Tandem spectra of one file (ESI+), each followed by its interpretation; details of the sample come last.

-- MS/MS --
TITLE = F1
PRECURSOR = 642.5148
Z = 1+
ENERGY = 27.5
89.060 | 100 [C4H9O2+]; 133.086 | 54 [C6H13O3+]; 71.086 | 34 [C5H11+]; 57.071 | 32 [C4H9+]; 177.112 | 23 [C8H17O4+]; 85.102 | 19 [C6H13+]
69.095 | 11; 236.149 | 10 [C10H22NO5+]; 87.045 | 9 [C4H7O2+]; 73.066 | 9 [C4H9O+]; 117.091 | 8 [C6H13O2+]; 97.102 | 7 [C7H13+]
83.086 | 7 [C6H11+]; 299.294 | 7 [C19H39O2+]
Interpretation: Composition C33H72NO10+; not identified further. Likely class: Organooxygen compounds.

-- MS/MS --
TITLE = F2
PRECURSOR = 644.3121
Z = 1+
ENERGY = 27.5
285.170 | 100 [C15H25O5+]; 81.034 | 29 [C5H5O+]; 193.122 | 24 [C12H17O2+]; 211.133 | 18 [C12H19O3+]; 85.029 | 17 [C4H5O2+]; 91.055 | 11 [C7H7+]
83.086 | 10 [C6H11+]; 95.050 | 9 [C6H7O+]; 79.055 | 9 [C6H7+]; 175.112 | 8 [C12H15O+]; 81.071 | 8 [C6H9+]; 119.086 | 8 [C9H11+]
267.159 | 8 [C15H23O4+]; 61.029 | 8 [C2H5O2+]
Interpretation: Likely formula C27H46O16 ([M+NH4]+, ion C27H50NO16+).

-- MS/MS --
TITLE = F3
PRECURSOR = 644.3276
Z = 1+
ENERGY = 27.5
239.128 | 100 [C13H19O4+]; 91.055 | 82 [C7H7+]; 283.154 | 78 [C15H23O5+]; 447.237 | 68; 119.086 | 60 [C9H11+]; 81.034 | 53 [C5H5O+]
93.070 | 35 [C7H9+]; 147.080 | 34 [C10H11O+]; 165.091 | 28 [C10H13O2+]; 105.070 | 24 [C8H9+]; 79.055 | 22 [C6H7+]; 67.055 | 20 [C5H7+]
81.071 | 18 [C6H9+]; 163.112 | 17 [C11H15O+]
Interpretation: Likely formula C31H46O13 ([M+NH4]+, ion C31H50NO13+).

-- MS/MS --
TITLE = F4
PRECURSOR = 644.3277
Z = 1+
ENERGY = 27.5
239.128 | 100 [C13H19O4+]; 91.055 | 85 [C7H7+]; 447.238 | 82 [C25H35O7+]; 283.154 | 76 [C15H23O5+]; 119.086 | 60 [C9H11+]; 81.034 | 48 [C5H5O+]
147.081 | 39 [C10H11O+]; 93.070 | 36 [C7H9+]; 79.055 | 29 [C6H7+]; 105.070 | 28 [C8H9+]; 67.055 | 28 [C5H7+]; 165.091 | 26 [C10H13O2+]
81.071 | 20 [C6H9+]; 163.112 | 18 [C11H15O+]
Interpretation: Likely formula C31H46O13 ([M+NH4]+, ion C31H50NO13+).

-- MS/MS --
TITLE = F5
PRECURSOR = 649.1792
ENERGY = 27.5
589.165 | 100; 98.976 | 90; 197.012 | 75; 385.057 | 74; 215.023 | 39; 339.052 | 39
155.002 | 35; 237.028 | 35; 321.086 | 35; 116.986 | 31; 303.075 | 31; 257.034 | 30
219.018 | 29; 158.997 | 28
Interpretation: Unknown.

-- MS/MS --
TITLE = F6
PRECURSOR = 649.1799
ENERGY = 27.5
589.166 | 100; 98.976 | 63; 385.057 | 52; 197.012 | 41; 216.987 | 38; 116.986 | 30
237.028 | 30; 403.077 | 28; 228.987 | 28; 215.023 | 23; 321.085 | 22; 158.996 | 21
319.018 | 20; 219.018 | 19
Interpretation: No confident match or formula.

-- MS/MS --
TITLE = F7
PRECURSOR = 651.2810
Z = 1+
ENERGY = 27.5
619.255 | 100 [C36H35N4O6+ (CH4O lost)]; 559.234 | 98 [C34H31N4O4+ (C3H8O3 lost)]; 587.229 | 19 [C35H31N4O5+ (C2H8O2 lost)]; 651.282 | 16 [C37H39N4O7+ precursor]; 620.257 | 15; 560.237 | 14
531.239 | 12; 499.214 | 10; 429.210 | 10; 415.193 | 8 [C28H23N4+]; 549.250 | 7 [C33H33N4O4+]; 517.224 | 6
472.230 | 6; 471.225 | 6 [C24H31N4O6+]
Interpretation: Likely formula C37H38N4O7 ([M+H]+, ion C37H39N4O7+). Likely class: Tetrapyrroles and derivatives.
Chance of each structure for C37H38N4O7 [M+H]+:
- 13% Petasiphyll A, C=Cc1c(C)c2cc3nc(c4c5[nH]c(cc6nc(cc1[nH]2)C(C=O)=C6CC)c(C)c5C(=O)C4(OC)C(=O)OC)C(CCC(=O)OC)C3C
- 5% C=Cc1c(C)c2cc3nc(c(C(=O)C(=O)OC)c4nc(cc5[nH]c(cc1[nH]2)c(C)c5CC)C(C)=C4C(=O)OC)C(CCC(=O)OC)=C3C (in silico)
- 82% not listed

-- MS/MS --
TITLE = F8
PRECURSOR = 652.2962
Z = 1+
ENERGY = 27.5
355.154 | 100 [C21H23O5+]; 97.065 | 92 [C6H9O+]; 83.050 | 59 [C5H7O+]; 311.128 | 23 [C19H19O4+]; 163.039 | 13 [C9H7O3+]; 79.055 | 13 [C6H7+]
259.097 | 12 [C15H15O4+]; 67.055 | 11 [C5H7+]; 55.055 | 9 [C4H7+]; 356.157 | 8; 69.071 | 8 [C5H9+]; 199.076 | 8 [C13H11O2+]
95.050 | 7 [C6H7O+]; 337.144 | 7 [C21H21O4+]
Interpretation: Likely formula C32H42O13 ([M+NH4]+, ion C32H46NO13+).

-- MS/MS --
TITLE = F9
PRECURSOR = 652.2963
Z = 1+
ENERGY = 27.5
355.154 | 100 [C21H23O5+]; 83.050 | 30 [C5H7O+]; 97.065 | 29 [C6H9O+]; 337.143 | 24 [C21H21O4+]; 311.128 | 16 [C19H19O4+]; 95.050 | 11 [C6H7O+]
241.085 | 10; 67.055 | 9 [C5H7+]; 259.097 | 9 [C15H15O4+]; 267.137 | 9; 55.055 | 8 [C4H7+]; 356.156 | 7
79.055 | 7 [C6H7+]; 215.070 | 7 [C13H11O3+]
Interpretation: Likely formula C32H42O13 ([M+NH4]+, ion C32H46NO13+).

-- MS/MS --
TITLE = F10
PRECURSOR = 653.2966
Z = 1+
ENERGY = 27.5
561.250 | 100 [C34H33N4O4+ (C3H8O3 lost)]; 621.270 | 84 [C36H37N4O6+ (CH4O lost)]; 622.274 | 13; 562.253 | 12; 589.245 | 10 [C35H33N4O5+ (C2H8O2 lost)]; 487.214 | 9
459.223 | 5 [C23H31N4O6+]; 445.205 | 4; 225.139 | 4; 533.256 | 4; 529.224 | 4; 237.138 | 3
446.209 | 3; 501.232 | 3
Interpretation: Likely formula C37H40N4O7 ([M+H]+, ion C37H41N4O7+). Likely class: Tetrapyrroles and derivatives.
Chance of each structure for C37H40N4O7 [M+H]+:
- 14% C=Cc1c2[nH]c(c1C)C=C1N=C(C(=C(O)C(=O)OC)C3=NC(=CC4=NC(=C2)C(C)=C4CC)C(C)=C3C(=O)OC)C(CCC(=O)OC)C1C
- 8% C=Cc1c(C)c2cc3nc(c4c5nc(cc6[nH]c(cc1[nH]2)c(C)c6CC)C(C)=C5C(=O)OC4(OC)C(=O)OC)C(CCC(=O)OC)C3C
- 78% not listed

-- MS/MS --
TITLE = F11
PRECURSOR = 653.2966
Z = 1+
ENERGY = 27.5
561.249 | 100 [C34H33N4O4+ (C3H8O3 lost)]; 621.270 | 94 [C36H37N4O6+ (CH4O lost)]; 562.252 | 14; 622.274 | 14; 487.214 | 12; 589.244 | 9 [C35H33N4O5+ (C2H8O2 lost)]
459.225 | 7 [C23H31N4O6+]; 533.257 | 6 [C33H33N4O3+]; 225.139 | 5 [C15H17N2+]; 529.223 | 4 [C32H33O7+]; 431.179 | 4; 446.209 | 4 [C26H28N3O4+]
447.218 | 4; 501.232 | 4
Interpretation: Likely formula C37H40N4O7 ([M+H]+, ion C37H41N4O7+). Likely class: Tetrapyrroles and derivatives.
Chance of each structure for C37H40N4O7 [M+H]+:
- 14% C=Cc1c2[nH]c(c1C)C=C1N=C(C(=C(O)C(=O)OC)C3=NC(=CC4=NC(=C2)C(C)=C4CC)C(C)=C3C(=O)OC)C(CCC(=O)OC)C1C
- 8% C=Cc1c(C)c2cc3nc(c4c5nc(cc6[nH]c(cc1[nH]2)c(C)c6CC)C(C)=C5C(=O)OC4(OC)C(=O)OC)C(CCC(=O)OC)C3C
- 78% not listed

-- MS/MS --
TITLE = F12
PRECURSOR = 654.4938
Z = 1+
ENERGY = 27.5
313.274 | 100 [C19H37O3+]; 67.055 | 68 [C5H7+]; 289.180 | 51 [C18H25O3+]; 69.077 | 50; 81.071 | 46 [C6H9+]; 79.055 | 46 [C6H7+]
57.071 | 45 [C4H9+]; 95.086 | 42 [C7H11+]; 159.080 | 41 [C11H11O+]; 91.055 | 41 [C7H7+]; 93.070 | 39 [C7H9+]; 55.055 | 37 [C4H7+]
71.086 | 34 [C5H11+]; 69.071 | 30 [C5H9+]
Interpretation: Likely formula C37H64O8 ([M+NH4]+, ion C37H68NO8+).

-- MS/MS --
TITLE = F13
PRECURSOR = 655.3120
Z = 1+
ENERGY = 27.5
655.312 | 100 [C37H43N4O7+ precursor]; 549.249 | 20 [C33H33N4O4+]; 609.270 | 11 [C35H37N4O6+ (C2H6O lost)]; 521.257 | 11; 435.218 | 9; 595.293 | 9 [C35H39N4O5+ (C2H4O2 lost)]
434.209 | 6 [C25H28N3O4+]; 433.206 | 5 [C30H27NO2+•]; 462.202 | 5 [C26H28N3O5+]; 463.212 | 5 [C28H31O6+]; 407.224 | 5; 581.276 | 4 [C34H37N4O5+ (C3H6O2 lost)]
419.181 | 4 [C21H27N2O7+]; 550.255 | 3
Interpretation: Likely formula C37H42N4O7 ([M+H]+, ion C37H43N4O7+). Likely class: Tetrapyrroles and derivatives.

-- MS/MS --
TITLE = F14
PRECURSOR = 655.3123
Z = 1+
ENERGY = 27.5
623.287 | 100 [C36H39N4O6+ (CH4O lost)]; 518.229 | 18 [C29H32N3O6+]; 150.092 | 15 [C9H12NO+]; 624.290 | 13; 563.265 | 12 [C34H35N4O4+ (C3H8O3 lost)]; 486.202 | 11 [C28H28N3O5+]
591.257 | 11; 505.221 | 10 [C28H31N3O6+•]; 386.148 | 10; 516.175 | 10; 595.284 | 10 [C36H39N2O6+ (CH4N2O lost)]; 120.081 | 9 [C8H10N+]
316.177 | 9 [C15H26NO6+]; 587.230 | 9
Interpretation: Likely formula C37H42N4O7 ([M+H]+, ion C37H43N4O7+). Likely class: Tetrapyrroles and derivatives.
Chance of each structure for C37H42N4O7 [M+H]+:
- 13% C=CC1=C(C)C(=CC2=NC(=C3c4[nH]c(Cc5[nH]c(C=O)c(C)c5CC)c(C)c4C(=O)C3C(=O)OC)C(CCCC(=O)OC)C2C)NC1=O (in silico)
- 9% CCC1c2cc3[nH]c4c(c3C)C(=O)C(C(=O)OC)c4c3nc(cc4[nH]c(cc(n2)C1C)c(C(C)=O)c4C)C(C)C3CCC(=O)OCCO
- 6% C=Cc1c2[nH]c(c1C)C=C1NC(=C(C(=O)C(=O)OC)c3[nH]c(c(C)c3C(=O)OC)C=c3[nH]c(c(C)c3CC)=C2)C(CCC(=O)OC)C1C
- 4% CCC1=C2C=C3N=C(C(CC(=O)OC)=C4NC(=CC5=NC(=CC(=N2)C1=CO)C(CC)=C5C)C(C)C4CCC(=O)OC)C(C(=O)OC)=C3C
- 68% not listed

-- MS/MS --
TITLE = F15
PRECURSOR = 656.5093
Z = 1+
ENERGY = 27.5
97.065 | 100 [C6H9O+]; 313.274 | 93 [C19H37O3+]; 81.071 | 81 [C6H9+]; 67.055 | 78 [C5H7+]; 79.055 | 71 [C6H7+]; 57.071 | 68 [C4H9+]
95.086 | 68 [C7H11+]; 69.071 | 57 [C5H9+]; 91.055 | 52 [C7H7+]; 93.070 | 50 [C7H9+]; 507.403 | 48; 71.086 | 46 [C5H11+]
273.185 | 37 [C18H25O2+]; 115.076 | 35 [C6H11O2+]
Interpretation: Likely formula C37H66O8 ([M+NH4]+, ion C37H70NO8+). Likely class: Fatty Acyls.
Chance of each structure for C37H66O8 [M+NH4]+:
- 8% CCCCCCCCCCCCCCCC(=O)OCC(O)COC(=O)CC=CCC1C(O)CC(O)C1C=CC(O)CCCCC
- 4% Bullatalicin, CCCCCCCCCCC(O)C1CCC(C(O)CCC(O)C2CCC(CCCCCCCC(O)CC3=CC(C)OC3=O)O2)O1
- 88% not listed

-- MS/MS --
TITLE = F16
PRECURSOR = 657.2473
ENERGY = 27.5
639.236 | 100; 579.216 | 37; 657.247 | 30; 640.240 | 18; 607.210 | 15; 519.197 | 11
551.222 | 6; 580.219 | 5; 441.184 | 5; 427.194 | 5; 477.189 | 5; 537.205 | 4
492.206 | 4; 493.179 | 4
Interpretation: No confident match or formula.

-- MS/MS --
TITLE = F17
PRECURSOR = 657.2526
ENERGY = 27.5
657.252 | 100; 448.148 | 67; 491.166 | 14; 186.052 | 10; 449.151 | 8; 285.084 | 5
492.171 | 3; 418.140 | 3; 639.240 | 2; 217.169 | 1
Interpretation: Not annotated.

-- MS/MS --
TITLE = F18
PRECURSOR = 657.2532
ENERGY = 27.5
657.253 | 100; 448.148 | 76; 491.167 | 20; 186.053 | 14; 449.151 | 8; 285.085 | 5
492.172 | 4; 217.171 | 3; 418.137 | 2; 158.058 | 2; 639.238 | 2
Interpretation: No confident match or formula.

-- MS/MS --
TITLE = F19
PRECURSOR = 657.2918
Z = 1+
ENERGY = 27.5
625.266 | 100 [C35H37N4O7+ (CH4O lost)]; 613.302 | 82 [C35H41N4O6+ (CO2 lost)]; 597.271 | 68 [C34H37N4O6+ (C2H4O2 lost)]; 581.276 | 31 [C34H37N4O5+ (C2H4O3 lost)]; 537.250 | 25; 423.218 | 22
626.268 | 19; 614.304 | 18; 598.276 | 17; 511.273 | 16; 538.256 | 16 [C29H36N3O7+]; 508.248 | 16
509.255 | 15; 495.237 | 15 [C27H33N3O6+•]
Interpretation: Likely formula C36H40N4O8 ([M+H]+, ion C36H41N4O8+). Likely class: Tetrapyrroles and derivatives.

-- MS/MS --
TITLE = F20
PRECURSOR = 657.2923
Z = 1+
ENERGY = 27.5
607.255 | 100 [C35H35N4O6+ (CH6O2 lost)]; 657.293 | 29 [C36H41N4O8+ precursor]; 253.134 | 17 [C16H17N2O+]; 608.258 | 15; 577.207 | 11; 625.261 | 11
505.229 | 8; 81.070 | 7 [C6H9+]; 400.168 | 7; 89.060 | 7; 79.055 | 7 [C6H7+]; 575.227 | 6
67.055 | 6 [C5H7+]; 71.086 | 6 [C5H11+]
Interpretation: Likely formula C36H40N4O8 ([M+H]+, ion C36H41N4O8+). Likely class: Tetrapyrroles and derivatives.

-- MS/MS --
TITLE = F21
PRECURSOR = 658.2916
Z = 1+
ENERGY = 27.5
299.149 | 100 [C15H23O6+]; 133.101 | 23 [C10H13+]; 161.096 | 15 [C11H13O+]; 225.112 | 13 [C12H17O4+]; 99.008 | 11 [C4H3O3+]; 91.055 | 11 [C7H7+]
105.070 | 9 [C8H9+]; 109.029 | 9 [C6H5O2+]; 179.107 | 9 [C11H15O2+]; 300.153 | 8; 85.029 | 8 [C4H5O2+]; 151.112 | 8 [C10H15O+]
189.091 | 7 [C12H13O2+]; 81.071 | 7 [C6H9+]
Interpretation: Likely formula C27H44O17 ([M+NH4]+, ion C27H48NO17+).

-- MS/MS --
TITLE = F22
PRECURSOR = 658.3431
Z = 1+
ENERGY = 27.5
461.253 | 100 [C26H37O7+]; 253.144 | 93 [C14H21O4+]; 91.055 | 87 [C7H7+]; 283.154 | 57 [C15H23O5+]; 105.070 | 35 [C8H9+]; 67.055 | 34 [C5H7+]
133.101 | 31 [C10H13+]; 79.055 | 26 [C6H7+]; 83.050 | 21 [C5H7O+]; 81.071 | 20 [C6H9+]; 81.034 | 17 [C5H5O+]; 93.070 | 17 [C7H9+]
161.096 | 16 [C11H13O+]; 163.112 | 16 [C11H15O+]
Interpretation: Likely formula C32H48O13 ([M+NH4]+, ion C32H52NO13+).

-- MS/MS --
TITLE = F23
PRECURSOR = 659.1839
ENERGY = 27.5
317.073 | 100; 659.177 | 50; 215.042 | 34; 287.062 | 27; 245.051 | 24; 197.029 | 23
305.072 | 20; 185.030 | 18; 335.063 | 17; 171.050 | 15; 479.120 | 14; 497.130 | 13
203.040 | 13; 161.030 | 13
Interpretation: No annotation.

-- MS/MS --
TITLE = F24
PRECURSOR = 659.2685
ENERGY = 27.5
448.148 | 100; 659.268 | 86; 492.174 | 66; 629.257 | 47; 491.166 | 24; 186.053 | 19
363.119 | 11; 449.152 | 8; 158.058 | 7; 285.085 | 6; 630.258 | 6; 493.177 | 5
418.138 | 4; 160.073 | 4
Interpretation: Unassigned.

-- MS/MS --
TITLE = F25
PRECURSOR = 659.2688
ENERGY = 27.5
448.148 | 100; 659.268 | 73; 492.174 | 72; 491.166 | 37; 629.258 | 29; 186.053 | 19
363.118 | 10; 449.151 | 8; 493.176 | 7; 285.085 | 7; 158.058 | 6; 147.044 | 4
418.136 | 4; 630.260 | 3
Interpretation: No annotation.

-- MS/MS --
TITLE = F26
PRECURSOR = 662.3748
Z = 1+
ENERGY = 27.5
255.159 | 100 [C14H23O4+]; 465.286 | 91 [C26H41O7+]; 81.034 | 55 [C5H5O+]; 79.055 | 52 [C6H7+]; 67.055 | 51 [C5H7+]; 93.071 | 47 [C7H9+]
135.117 | 41 [C10H15+]; 211.133 | 39 [C12H19O3+]; 91.055 | 38 [C7H7+]; 447.276 | 35; 81.071 | 34 [C6H9+]; 107.086 | 30 [C8H11+]
193.122 | 30 [C12H17O2+]; 285.170 | 30 [C15H25O5+]
Interpretation: Likely formula C32H52O13 ([M+NH4]+, ion C32H56NO13+).

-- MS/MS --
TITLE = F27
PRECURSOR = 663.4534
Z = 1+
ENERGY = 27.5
327.078 | 100 [C18H16O4P+]; 383.141 | 79 [C22H24O4P+]; 439.203 | 63 [C26H32O4P+]; 551.328 | 63 [C34H48O4P+]; 495.266 | 58 [C30H40O4P+]; 57.071 | 58
607.391 | 38 [C38H56O4P+ (C4H8 lost)]; 251.047 | 17; 552.332 | 9; 384.145 | 8; 328.081 | 8; 440.207 | 8
663.453 | 7 [C42H64O4P+ precursor]; 608.394 | 7
Interpretation: Level 3: C42H63O4P | [M+H]+ | Tris(2,4-di-tert-butylphenyl)phosphate or isomer | CC(C)(C)c1ccc(OP(=O)(Oc2ccc(C(C)(C)C)cc2C(C)(C)C)Oc2ccc(C(C)(C)C)cc2C(C)(C)C)c(C(C)(C)C)c1. (Organic acids and derivatives / Organic phosphoric acids and derivatives). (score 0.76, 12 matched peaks).

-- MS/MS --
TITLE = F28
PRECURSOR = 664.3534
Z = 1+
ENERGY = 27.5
81.034 | 100 [C5H5O+]; 119.086 | 99 [C9H11+]; 91.055 | 95 [C7H7+]; 467.264 | 68 [C25H39O8+]; 211.133 | 63 [C12H19O3+]; 285.169 | 60
257.138 | 60; 85.029 | 43 [C4H5O2+]; 193.122 | 42 [C12H17O2+]; 137.096 | 41 [C9H13O+]; 165.091 | 36 [C10H13O2+]; 67.055 | 36 [C5H7+]
93.070 | 34 [C7H9+]; 449.253 | 31
Interpretation: Composition C31H54NO14+; not identified further.

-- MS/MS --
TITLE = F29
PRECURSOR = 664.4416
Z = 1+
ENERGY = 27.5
311.185 | 100; 91.055 | 56 [C7H7+]; 79.055 | 51 [C6H7+]; 93.070 | 49 [C7H9+]; 67.055 | 43 [C5H7+]; 69.071 | 42 [C5H9+]
81.071 | 41 [C6H9+]; 117.070 | 39 [C9H9+]; 105.070 | 37 [C8H9+]; 131.086 | 31 [C10H11+]; 95.086 | 29 [C7H11+]; 119.086 | 27 [C9H11+]
107.086 | 25 [C8H11+]; 129.070 | 23 [C10H9+]
Interpretation: Level 3: related to the [M+NH4]+ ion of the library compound, CC(=CCCC(C)C1CC(O)C2(C)C3CCC4C(C)(C)C(OC5OCC(O)C(O)C5O)CCC45CC35CC(O)C12C)C(=O)O, with +C2H2 (+26.0157 Da). So [M+NH4]+ of C37H58O9. The link is tentative.

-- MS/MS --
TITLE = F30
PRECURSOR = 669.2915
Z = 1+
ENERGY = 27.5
669.292 | 100 [C37H41N4O8+ precursor]; 563.229 | 16 [C33H31N4O5+]; 535.234 | 10; 609.271 | 6 [C35H37N4O6+ (C2H4O2 lost)]; 421.201 | 6 [C26H29O5+]; 449.197 | 5
623.250 | 5 [C35H35N4O7+ (C2H6O lost)]; 577.246 | 5 [C34H33N4O5+ (C3H8O3 lost)]; 507.243 | 5 [C36H31N2O+]; 393.208 | 4; 448.186 | 4 [C25H26N3O5+]; 595.256 | 4 [C34H35N4O6+ (C3H6O2 lost)]
419.188 | 4; 477.188 | 3
Interpretation: Likely formula C37H40N4O8 ([M+H]+, ion C37H41N4O8+). Likely class: Tetrapyrroles and derivatives.

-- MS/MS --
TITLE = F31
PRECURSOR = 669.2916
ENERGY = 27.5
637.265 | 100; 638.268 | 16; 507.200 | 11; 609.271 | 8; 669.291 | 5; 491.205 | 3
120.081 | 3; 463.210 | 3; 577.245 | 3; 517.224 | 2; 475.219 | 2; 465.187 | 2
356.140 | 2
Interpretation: No annotation.

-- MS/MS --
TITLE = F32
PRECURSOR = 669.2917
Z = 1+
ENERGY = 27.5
651.281 | 100 [C37H39N4O7+ (H2O lost)]; 669.291 | 63 [C37H41N4O8+ precursor]; 652.283 | 15; 517.181 | 8; 637.266 | 8 [C36H37N4O7+ (CH4O lost)]; 609.272 | 7 [C35H37N4O6+ (C2H4O2 lost)]
619.256 | 7 [C36H35N4O6+ (CH6O2 lost)]; 627.281 | 6; 576.240 | 5 [C36H34NO6+ (CH7N3O2 lost)]; 567.263 | 5; 503.208 | 4; 81.071 | 4 [C6H9+]
67.055 | 4; 535.229 | 4
Interpretation: Likely formula C37H40N4O8 ([M+H]+, ion C37H41N4O8+). Likely class: Tetrapyrroles and derivatives.

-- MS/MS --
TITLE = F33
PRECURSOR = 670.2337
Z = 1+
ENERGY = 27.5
147.044 | 100 [C9H7O2+]; 119.049 | 18 [C8H7O+]; 309.097 | 15 [C15H17O7+]; 85.029 | 12 [C4H5O2+]; 127.039 | 12 [C6H7O3+]; 69.034 | 10 [C4H5O+]
97.029 | 10 [C5H5O2+]; 145.050 | 10 [C6H9O4+]; 91.055 | 8 [C7H7+]; 455.134 | 5; 81.034 | 4; 99.045 | 4
405.103 | 3; 71.050 | 3
Interpretation: Likely formula C30H36O16 ([M+NH4]+, ion C30H40NO16+).

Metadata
Organism listed for the study: Lygodium japonicum
MS platform: Q Exactive
Title: Reference metabolome of Lygodium japonicum, several tissues, redundant spectra removed
